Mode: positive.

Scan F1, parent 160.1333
{55.0547[10][C4H7+] 59.0496[1] 60.0812[29][C3H10N+] 61.0845[1] 70.0654[1] 83.0493[3][C5H7O+ loss of C3H11NO] 101.0598[40][C5H9O2+ loss of C3H9N] 102.0631[2] 114.0916[1] 133.0348[1] 160.1332[100][C8H18NO2+ (precursor)]}
Interpretation: The ion is C8H18NO2+. (p = 1.00). It comes off at 16 s.

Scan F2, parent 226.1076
{55.0547[29][C4H7+] 59.0496[5][C3H7O+] 70.0654[6][C4H8N+] 83.0493[12][C5H7O+] 84.0445[4] 84.0809[7][C5H10N+] 87.0442[3] 96.0445[2] 101.0598[62][C5H9O2+] 102.0631[3] 108.0445[57][C6H6NO+] 109.0479[4] 110.0714[2] 111.0442[5][C6H7O2+] 116.0708[6][C5H10NO2+] 126.0552[100][C6H8NO2+] 127.0585[7] 137.1077[4] 140.0345[5][C6H6NO3+ loss of C5H10O] 149.0711[3] 167.0706[7][C9H11O3+ loss of C2H5NO] 167.0815[6] 169.0972[2] 177.0548[2] 208.0972[13][C11H14NO3+ loss of H2O] 209.0924[4] 209.1287[3] 226.1076[100][C11H16NO4+ (precursor)]}
Interpretation: The ion is C11H16NO4+. (p = 1.00). It comes off at 23 s.

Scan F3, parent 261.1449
{69.0702[3][C5H9+] 72.0811[2][C4H10N+] 84.0445[3][C4H6NO+] 84.0809[7][C5H10N+] 86.0965[100][C5H12N+] 87.0999[5] 102.0550[2][C4H8NO2+] 118.0864[4][C5H12NO2+] 130.0502[5][C5H8NO3+] 146.0272[2] 148.0607[21][C5H10NO4+] 216.1232[2] 244.1181[4] 261.1444[10][C11H21N2O5+ (precursor)]}
Interpretation: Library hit: Leu-Glu; C11H20N2O5; [M+H]+; CC(C)CC(N)C(=O)NC(CCC(=O)O)C(=O)O. Isomers are not excluded. Class: Organic acids and derivatives / Carboxylic acids and derivatives. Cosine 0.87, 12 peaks. It comes off at 24 s.

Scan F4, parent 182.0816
{83.0605[17] 87.0441[4] 91.0542[5][C7H7+ loss of C2H5NO3] 94.0652[3] 96.0444[6] 101.0598[5] 109.0762[3] 113.9639[27] 119.0494[20][C8H7O+ loss of CH5NO2] 123.0442[35][C7H7O2+ loss of C2H5NO] 123.0918[6] 124.0759[3] 131.9745[5] 135.0919[8] 136.0760[100][C8H10NO+ loss of CH2O2] 137.0793[10] 137.1076[4] 141.9588[7] 147.0443[18][C9H7O2+ loss of H2O + NH3] 150.0551[17] 154.0975[6] 159.9692[4] 164.0706[12] 165.0548[43][C9H9O3+ loss of NH3] 165.1024[21] 166.0501[13] 166.0581[5] 182.0816[21][C9H12NO3+ (precursor)]}
Interpretation: Formula C9H11NO3, ion [M+H]+. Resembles Tyrosine (c1cc(CC(N)C(=O)O)ccc1O) but not peak for peak; possibly an isomer. Class: Organic acids and derivatives > Carboxylic acids and derivatives. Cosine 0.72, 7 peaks. It comes off at 27 s.

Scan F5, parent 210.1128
{55.0548[26][C4H7+] 59.0496[5][C3H7O+] 81.0337[4][C5H5O+] 83.0493[10][C5H7O+] 87.0442[10][C4H7O2+] 101.0599[50][C5H9O2+] 105.0336[4][C7H5O+] 106.0289[13][C6H4NO+] 109.0762[11] 110.0603[76][C6H8NO+] 111.0636[4] 112.0396[8][C5H6NO2+ loss of C6H10O] 119.0529[4] 126.0553[6][C6H8NO2+ loss of C5H8O] 146.0603[6][C9H8NO+ loss of C2H8O2] 147.0477[28] 148.1124[3][C10H14N+ loss of CH2O3] 149.0599[7][C9H9O2+ loss of C2H7NO] 164.0707[16][C9H10NO2+ loss of C2H6O] 165.0582[7] 166.0867[3][C9H12NO2+ loss of C2H4O] 189.0074[6] 191.1183[5] 192.1022[6][C11H14NO2+ loss of H2O] 193.0977[10] 193.1337[3] 194.0816[7][C10H12NO3+ loss of CH4] 210.1128[100][C11H16NO3+ (precursor)]}
Interpretation: The ion is C11H16NO3+. (p = 0.97). It comes off at 30 s.

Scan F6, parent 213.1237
{70.0654[4][C4H8N+] 72.0811[11][C4H10N+] 82.0652[2] 87.0441[9][C4H7O2+] 116.0708[21][C5H10NO2+ loss of C5H7NO] 121.0762[11][C7H9N2+ loss of C3H8O3] 126.0552[10][C6H8NO2+ loss of C4H9NO] 127.0586[2] 133.0763[11][C8H9N2+ loss of C2H8O3] 139.0869[3] 147.0919[5][C9H11N2+ loss of CH6O3] 149.1075[5][C9H13N2+ loss of CH2O2 + H2O] 151.0868[2] 159.0917[11][C10H11N2+ loss of 3 H2O] 165.1024[6][C9H13N2O+ loss of CH4O2] 170.0803[2] 175.0867[3] 177.1025[75][C10H13N2O+ loss of 2 H2O] 178.0865[3] 178.1058[7] 185.1036[5] 195.1133[100][C10H15N2O2+ loss of H2O] 196.0973[9][C10H14NO3+ loss of NH3] 196.1166[11] 198.0765[5] 213.1236[89][C10H17N2O3+ (precursor)]}
Interpretation: C10H17N2O3+; most likely C10H16N2O3 as [M+H]+. No structure assigned. (p = 0.99). It comes off at 33 s.
Possible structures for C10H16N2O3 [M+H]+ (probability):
  16% OCCc1cnc(CCO)c(CCO)n1 (in silico)
  84% not listed

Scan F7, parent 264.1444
{69.0338[12][C4H5O+] 81.0336[5][C5H5O+] 86.0966[21][C5H12N+] 87.0441[6][C4H7O2+] 99.0442[23][C5H7O2+] 111.0441[5][C6H7O2+] 120.0810[13][C8H10N+] 122.0715[48] 131.0579[16] 132.1021[5][C6H14NO2+] 136.0760[13][C8H10NO+] 144.0481[14] 152.0709[6][C8H10NO2+] 166.0865[10][C9H12NO2+ loss of C2H10O4] 176.0161[11] 182.1179[14][C10H16NO2+ loss of CH6O4] 190.0715[5][C7H12NO5+ loss of C4H10O] 200.1286[100][C10H18NO3+ loss of CH2O2 + H2O] 201.1321[10] 218.0928[11] 218.1387[23][C10H20NO4+ loss of CH2O2] 219.1128[5] 219.1492[5] 228.1232[49][C11H18NO4+ loss of 2 H2O] 238.0162[8] 246.1338[88][C11H20NO5+ loss of H2O] 247.1077[14] 247.1365[9]}
Interpretation: C11H22NO6+; most likely C11H21NO6 as [M+H]+. No structure assigned. Likely class: Carboxylic acids and derivatives. (p = 0.95). It comes off at 34 s.
Possible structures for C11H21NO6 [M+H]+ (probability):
  19% CC(C)CC(NCC(=O)C(O)C(O)CO)C(=O)O
  6% CC(C)CC(NCC1(O)OCC(O)C1O)C(=O)O (in silico)
  75% not listed

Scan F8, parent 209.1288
{55.0548[7][C4H7+] 59.0496[6][C3H7O+] 77.0599[3] 82.0653[6][C5H8N+] 83.0493[3] 84.0810[29][C5H10N+] 87.0442[23][C4H7O2+] 89.0598[6] 94.0654[3] 96.0809[6][C6H10N+] 98.0966[5][C6H12N+] 101.0599[14][C5H9O2+] 103.0392[15] 103.0754[3] 108.0809[19][C7H10N+] 110.0603[15][C6H8NO+ loss of C5H9NO] 120.0810[4][C8H10N+ loss of C3H7NO2] 124.0760[5][C7H10NO+ loss of C4H7NO] 133.0891[3] 146.0966[4] 148.1124[100][C10H14N+ loss of CH3NO2] 149.0601[5][C9H9O2+ loss of C2H8N2] 149.1156[10] 163.0966[7] 165.1388[4][C10H17N2+ loss of CO2] 192.1023[8][C11H14NO2+ loss of NH3] 193.0977[5][C10H13N2O2+ loss of CH4] 209.1288[22][C11H17N2O2+ (precursor)]}
Interpretation: Best ion formula, uncertain: C11H17N2O2+. (p = 0.81). It comes off at 38 s.

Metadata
Source: Homo sapiens
Mass spectrometer: Q Exactive
Study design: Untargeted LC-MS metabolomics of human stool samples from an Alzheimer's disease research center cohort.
Sample metadata: material: stool
Dataset: U19 Stanford ADRC Samples
